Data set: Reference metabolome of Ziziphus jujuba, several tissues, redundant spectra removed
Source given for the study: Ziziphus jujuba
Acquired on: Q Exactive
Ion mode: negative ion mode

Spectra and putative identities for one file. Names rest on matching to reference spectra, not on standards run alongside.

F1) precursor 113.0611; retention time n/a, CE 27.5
55.0188	72	C3H3O- (C3H6O lost)
57.0345	377	C3H5O- (C3H4O lost)
66.0348	22
67.0188	20
68.9958	610
69.0345	53	C4H5O- (C2H4O lost)
71.0137	44	C3H3O2- (C3H6 lost)
72.9930	24
83.0138	47	C4H3O2- (C2H6 lost)
84.0217	122
85.0296	999	C4H5O2- (C2H4 lost)
86.0330	42
95.0141	35
Assignment: C6H9O2-; most likely C6H10O2 as [M-H]-. No structure assigned. (p = 0.98).
Ranked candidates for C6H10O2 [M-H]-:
  0.44 Ethyl methacrylate, C=C(C)C(=O)OCC
  0.10 Ethyl crotonate, CC=CC(=O)OCC
  0.09 2-Hexenoic acid, CCCC=CC(=O)O
  0.07 3-ethoxy-2-methylprop-2-enal, CCOC=C(C)C=O
  0.30 other

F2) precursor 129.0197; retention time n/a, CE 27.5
57.0344	39
67.0189	73	C4H3O- (CH2O3 lost)
71.0581	24
85.0296	999	C4H5O2- (CO2 lost)
86.0329	42
129.0195	88	C5H5O4- precursor
Assignment: C5H5O4-; most likely C5H6O4 as [M-H]-. No structure assigned. (p = 0.97).
Ranked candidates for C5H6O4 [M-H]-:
  0.41 Citraconic acid, CC(=CC(=O)O)C(=O)O
  0.07 2-methyl-3,4-dioxobutanoic acid, CC(C(=O)O)C(=O)C=O
  0.04 O=C1CCC(C(=O)O)O1
  0.04 2,5-dioxopentanoic acid, O=CCCC(=O)C(=O)O
  0.44 other

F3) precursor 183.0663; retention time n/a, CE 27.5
57.0345	32
59.0138	30
67.0189	31
68.9957	67
69.0345	53	C4H5O-
71.0502	43	C4H7O-
93.0713	27
95.0140	23
98.0249	24
109.0297	24
111.0088	39
111.0816	26
112.0408	26
112.9859	70
121.0661	507	C8H9O- (CH2O3 lost)
122.0693	41
137.0244	27
139.0767	999	C8H11O2- (CO2 lost)
140.0805	77
165.0194	54
168.0068	32
183.0660	173	C9H11O4- precursor
Assignment: C9H11O4-; most likely C9H12O4 as [M-H]-. No structure assigned. (p = 0.96)

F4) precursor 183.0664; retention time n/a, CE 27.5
68.9956	28
69.0346	49	C4H5O-
71.0503	42	C4H7O-
93.0712	27
112.9858	36
121.0661	509	C8H9O- (CH2O3 lost)
122.0693	38
139.0767	999	C8H11O2- (CO2 lost)
140.0803	73
183.0661	172	C9H11O4- precursor
Assignment: C9H11O4-; most likely C9H12O4 as [M-H]-. No structure assigned. (p = 0.98)

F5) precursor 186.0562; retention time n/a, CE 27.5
142.0664	999	C10H8N- (CO2 lost)
143.0699	95
186.0563	40	C11H8NO2- precursor
Assignment: C11H8NO2-; most likely C11H9NO2 as [M-H]-. No structure assigned. Likely class: Indoles and derivatives. (p = 0.98).
Ranked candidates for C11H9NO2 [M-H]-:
  0.41 Indoleacrylic acid, O=C(O)C=Cc1c[nH]c2ccccc12
  0.04 1-methyl-1,4-dihydrofuro[3,4-b]indol-3-one, CC1OC(=O)c2[nH]c3ccccc3c21
  0.55 other

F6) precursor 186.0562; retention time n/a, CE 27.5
142.0664	999	C10H8N- (CO2 lost)
143.0699	94
186.0564	39	C11H8NO2- precursor
Assignment: C11H8NO2-; most likely C11H9NO2 as [M-H]-. No structure assigned. (p = 0.98).
Ranked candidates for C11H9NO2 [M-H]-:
  0.41 Indoleacrylic acid, O=C(O)C=Cc1c[nH]c2ccccc12
  0.04 1-methyl-1,4-dihydrofuro[3,4-b]indol-3-one, CC1OC(=O)c2[nH]c3ccccc3c21
  0.55 other

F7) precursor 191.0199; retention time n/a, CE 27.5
57.0345	80	C3H5O-
59.0138	57
67.0189	31	C4H3O-
71.0139	53
85.0296	297	C4H5O2-
87.0089	538	C3H3O3-
99.0089	20
111.0090	999	C5H3O3- (CH4O4 lost)
112.0124	46
112.9881	55
129.0197	70	C5H5O4- (CH2O3 lost)
173.0092	24	C6H5O6- (H2O lost)
191.0199	137	C6H7O7- precursor
Assignment: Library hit: Citric acid; C6H8O7; [M-H]-; O=C(O)CC(O)(CC(=O)O)C(=O)O.

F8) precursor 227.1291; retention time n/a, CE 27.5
81.0348	20
83.0503	66	C5H7O-
84.0217	45
163.1131	55	C11H15O- (CH2O2 + H2O lost)
165.1287	36
209.1184	999	C12H17O3- (H2O lost)
210.1217	110
227.1288	42	C12H19O4- precursor
Assignment: Ion formula C12H19O4-; adduct and structure open. (p = 1.00)

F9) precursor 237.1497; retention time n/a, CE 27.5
161.0610	506
162.0644	39
176.0844	242	C11H12O2-•
177.0886	24
219.1390	999	C14H19O2- (H2O lost)
220.1424	116
Assignment: Ion formula C14H21O3-; adduct and structure open. (p = 1.00)

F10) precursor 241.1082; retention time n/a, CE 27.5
57.0346	31
59.0138	404	C2H3O2-
61.9883	44
72.9932	46	C2HO3-
78.9190	37
93.0711	46	C7H9-
107.0868	67	C8H11-
119.0868	101	C9H11-
135.0821	42	C9H11O-
163.0769	43	C10H11O2- (C2H6O3 lost)
181.0872	150	C10H13O3- (C2H4O2 lost)
199.0977	999	C10H15O4- (C2H2O lost)
200.1012	82
241.1087	36	C12H17O5- precursor
Assignment: Ion formula C12H17O5-; adduct and structure open. (p = 1.00)

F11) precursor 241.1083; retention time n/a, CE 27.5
59.0138	429	C2H3O2-
61.9883	41
69.0346	31
72.9931	35
107.0869	156	C8H11-
119.0867	20
181.0872	144	C10H13O3- (C2H4O2 lost)
199.0978	999	C10H15O4- (C2H2O lost)
200.1013	86
241.1087	47	C12H17O5- precursor
Assignment: Ion formula C12H17O5-; adduct and structure open. (p = 1.00)

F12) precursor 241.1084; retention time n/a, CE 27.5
57.0345	204	C3H5O-
61.9883	100
109.0662	30
137.0974	44	C9H13O-
151.1130	20
153.0561	129	C8H9O3- (C4H8O2 lost)
179.1080	43	C11H15O2- (CH2O3 lost)
197.1185	999	C11H17O3- (CO2 lost)
198.1219	72
205.0871	425	C12H13O3- (2 H2O lost)
206.0906	43
223.0976	222	C12H15O4- (H2O lost)
241.1082	716	C12H17O5- precursor
Assignment: C12H17O5-; most likely C12H18O5 as [M-H]-. No structure assigned. (p = 0.94)

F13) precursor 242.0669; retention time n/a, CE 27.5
59.0137	73	C2H3O2-
61.9883	999
71.0139	58	C3H3O2-
72.0455	113	C3H6NO-
82.0299	406	C4H4NO-
87.0089	76	C3H3O3-
98.0250	73	C4H4NO2-
99.0090	76	C4H3O3-
100.0406	166	C4H6NO2-
107.0504	99	C7H7O-
112.0406	76	C5H6NO2-
112.0770	313	C6H10NO-
112.9882	97	C4HO4-
136.0770	129	C8H10NO-
140.0720	145	C7H10NO2-
142.9990	58	C5H3O5- (C5H9NO lost)
170.0826	60	C8H12NO3- (C2O3 lost)
173.0094	93	C6H5O6- (C4H7N lost)
196.0617	217	C9H10NO4- (CH2O2 lost)
198.0774	286	C9H12NO4- (CO2 lost)
214.0723	76	C9H12NO5- (CO lost)
242.0671	867	C10H12NO6- precursor
Assignment: Ion formula C10H12NO6-; adduct and structure open. (p = 1.00)

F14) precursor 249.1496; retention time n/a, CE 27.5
59.0137	8	C2H3O2-
87.0453	23	C4H7O2-
133.0661	25	C9H9O-
135.0457	17	C8H7O2-
150.0689	21	C9H10O2-•
159.0816	14	C11H11O- (C4H10O2 lost)
161.0610	40	C10H9O2- (C5H12O lost)
161.0974	7	C11H13O- (C4H8O2 lost)
175.0767	110	C11H11O2- (C4H10O lost)
176.0799	9
177.0560	19	C10H9O3- (C5H12 lost)
177.0923	12	C11H13O2- (C4H8O lost)
179.1080	51	C11H15O2- (C4H6O lost)
189.0925	19	C12H13O2- (C3H8O lost)
191.0721	6	C11H11O3- (C4H10 lost)
203.1078	12	C13H15O2- (C2H6O lost)
205.0873	68	C12H13O3- (C3H8 lost)
206.0906	6
231.1392	8	C15H19O2- (H2O lost)
232.1354	5
249.1497	999	C15H21O3- precursor
Assignment: Ion formula C15H21O3-; adduct and structure open. (p = 1.00)

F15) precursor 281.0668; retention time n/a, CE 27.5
59.0138	186	C2H3O2-
71.0138	48	C3H3O2-
101.0246	24
109.0298	26
133.0298	339	C8H5O2-
134.0380	79
135.0454	809	C8H7O2-
136.0487	42
137.0246	77	C7H5O3-
139.0403	25
148.0532	70
149.0610	304	C9H9O2-
161.0246	999	C9H5O3-
162.0281	54
177.0559	470	C10H9O3-
178.0273	32
178.0593	31
179.0351	838	C9H7O4-
180.0386	49
221.0455	653	C11H9O5- (C2H4O2 lost)
222.0488	50
281.0666	438	C13H13O7- precursor
Assignment: Ion formula C13H13O7-; adduct and structure open. (p = 0.97)

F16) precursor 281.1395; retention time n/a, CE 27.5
161.0611	276	C10H9O2-
176.0845	216	C11H12O2-•
179.1446	38
189.1282	21
207.1394	21
219.1391	999	C14H19O2- (CH2O3 lost)
220.1423	73
223.1342	36
235.1336	70	C14H19O3- (CH2O2 lost)
237.1497	157	C14H21O3- (CO2 lost)
Assignment: Ion formula C15H21O5-; adduct and structure open. (p = 1.00)

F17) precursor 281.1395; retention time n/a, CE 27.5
161.0610	274	C10H9O2-
176.0844	209	C11H12O2-•
179.1443	34
207.1389	24
219.1391	999	C14H19O2- (CH2O3 lost)
220.1425	73
223.1340	33
235.1339	71	C14H19O3- (CH2O2 lost)
237.1497	122	C14H21O3- (CO2 lost)
281.1396	59	C15H21O5- precursor
Assignment: Ion formula C15H21O5-; adduct and structure open. (p = 1.00)

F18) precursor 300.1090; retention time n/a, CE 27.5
123.0329	95
138.0564	999	C7H8NO2-
139.0599	35
300.1087	71	C13H18NO7- precursor
Assignment: C13H18NO7-; most likely C13H19NO7 as [M-H]-. No structure assigned. (p = 0.99).
Ranked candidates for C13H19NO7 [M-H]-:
  0.33 CCC1=C(C)C(=O)N(C2OC(CO)C(O)C(O)C2O)C1=O
  0.67 other

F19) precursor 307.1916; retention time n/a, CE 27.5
57.0345	83	C3H5O-
59.0138	71	C2H3O2-
81.0347	75	C5H5O-
83.0139	98	C4H3O2-
83.0505	57	C5H7O-
97.0297	78	C5H5O2-
97.0660	115	C6H9O-
123.0454	106	C7H7O2-
123.0822	52	C8H11O-
125.0974	228	C8H13O-
137.0975	142	C9H13O-
163.1131	190	C11H15O-
181.1237	64	C11H17O2-
185.1186	240	C10H17O3-
191.1445	207	C13H19O-
207.1028	132	C12H15O3-
209.1185	566	C12H17O3- (C6H10O lost)
225.1135	113	C12H17O4- (C6H10 lost)
245.1911	504	C17H25O- (CH2O3 lost)
289.1810	999	C18H25O3- (H2O lost)
290.1841	117
307.1917	545	C18H27O4- precursor
Assignment: C18H27O4-; most likely C18H28O4 as [M-H]-. No structure assigned. (p = 1.00)

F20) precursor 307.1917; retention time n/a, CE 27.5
59.0139	30
69.8808	21
71.0503	55	C4H7O-
98.0374	20
109.0661	143	C7H9O-
111.0454	70	C6H7O2-
127.0769	32
145.0666	23
167.1082	22
195.1391	41	C12H19O2-
245.1911	53	C17H25O- (CH2O3 lost)
287.1657	22
289.1810	999	C18H25O3- (H2O lost)
290.1843	108
307.1916	92	C18H27O4- precursor
Assignment: C18H27O4-; most likely C18H28O4 as [M-H]-. No structure assigned. (p = 1.00).
Ranked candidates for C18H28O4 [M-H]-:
  0.22 8-[2-oxo-5-[(E)-3-oxopent-1-enyl]cyclopentyl]octanoic acid, CCC(=O)C=CC1CCC(=O)C1CCCCCCCC(=O)O
  0.78 other

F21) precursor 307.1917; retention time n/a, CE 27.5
57.0344	47	C3H5O-
59.0138	135	C2H3O2-
81.0347	65	C5H5O-
83.0141	62	C4H3O2-
83.0503	45	C5H7O-
97.0297	57	C5H5O2-
97.0659	101	C6H9O-
123.0454	69	C7H7O2-
125.0973	202	C8H13O-
137.0975	127	C9H13O-
163.1129	166	C11H15O-
181.1238	55	C11H17O2-
185.1186	203	C10H17O3-
191.1443	189	C13H19O-
207.1028	85	C12H15O3-
209.1184	443	C12H17O3- (C6H10O lost)
225.1133	101	C12H17O4- (C6H10 lost)
245.1912	438	C17H25O- (CH2O3 lost)
271.1697	48	C18H23O2- (2 H2O lost)
289.1810	999	C18H25O3- (H2O lost)
290.1836	94
307.1918	550	C18H27O4- precursor
Assignment: C18H27O4-; most likely C18H28O4 as [M-H]-. No structure assigned. (p = 1.00)

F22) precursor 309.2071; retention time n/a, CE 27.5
59.0137	25
69.0345	57	C4H5O-
97.0296	289	C5H5O2-
111.0817	110	C7H11O-
125.0974	40	C8H13O-
137.0974	50	C9H13O-
163.1135	43	C11H15O-
165.1290	110	C11H17O-
171.1031	111	C9H15O3-
181.1235	30
183.1389	34
193.1237	23
197.1184	299	C11H17O3-
209.1185	58	C12H17O3-
211.1346	60	C12H19O3- (C6H10O lost)
227.1293	75	C12H19O4- (C6H10 lost)
247.2069	115	C17H27O- (CH2O3 lost)
263.2033	24
273.1862	66	C18H25O2- (2 H2O lost)
291.1966	999	C18H27O3- (H2O lost)
292.2000	133
309.2072	663	C18H29O4- precursor
Assignment: Ion formula C18H29O4-; adduct and structure open. (p = 1.00)

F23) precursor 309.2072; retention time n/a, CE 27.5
57.0345	74	C3H5O-
59.0137	43	C2H3O2-
71.0503	53	C4H7O-
83.0503	46	C5H7O-
85.0659	34	C5H9O-
97.0296	46	C5H5O2-
97.0660	25
109.0659	40	C7H9O-
111.0456	27	C6H7O2-
171.1026	25
179.1442	46	C12H19O-
195.1393	216	C12H19O2-
205.1235	20
221.1546	204	C14H21O2- (C4H8O2 lost)
223.1335	105	C13H19O3- (C5H10O lost)
239.1660	49	C14H23O3- (C4H6O lost)
247.2069	38	C17H27O- (CH2O3 lost)
251.1658	21
273.1857	34	C18H25O2- (2 H2O lost)
291.1967	667	C18H27O3- (H2O lost)
292.1997	73
309.2071	999	C18H29O4- precursor
Assignment: Ion formula C18H29O4-; adduct and structure open. (p = 1.00)

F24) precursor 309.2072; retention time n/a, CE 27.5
59.0137	24
121.1025	110	C9H13-
125.0973	70	C8H13O-
137.0973	24
167.1445	22
171.1027	36
185.1185	126	C10H17O3-
197.1183	47	C11H17O3-
211.1340	662	C12H19O3- (C6H10O lost)
212.1382	59
291.1966	999	C18H27O3- (H2O lost)
292.2000	132
309.2061	29	C18H29O4- precursor
Assignment: Ion formula C18H29O4-; adduct and structure open. (p = 1.00)

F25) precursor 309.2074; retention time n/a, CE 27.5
59.0139	17	C2H3O2-
97.0660	14
113.0976	25	C7H13O-
115.0767	14
125.0611	13
139.1130	11
141.0924	17	C8H13O2-
165.1284	39	C11H17O-
167.1445	23	C11H19O-
181.1236	37	C11H17O2-
183.1391	15
193.1237	15
195.1386	24	C12H19O2-
211.1338	38	C12H19O3- (C6H10O lost)
221.1549	13
240.1366	20
247.2070	40	C17H27O- (CH2O3 lost)
273.1854	29	C18H25O2- (2 H2O lost)
281.2127	16	C17H29O3- (CO lost)
291.1966	392	C18H27O3- (H2O lost)
292.2000	36
309.2071	999	C18H29O4- precursor
Assignment: Ion formula C18H29O4-; adduct and structure open. (p = 1.00)
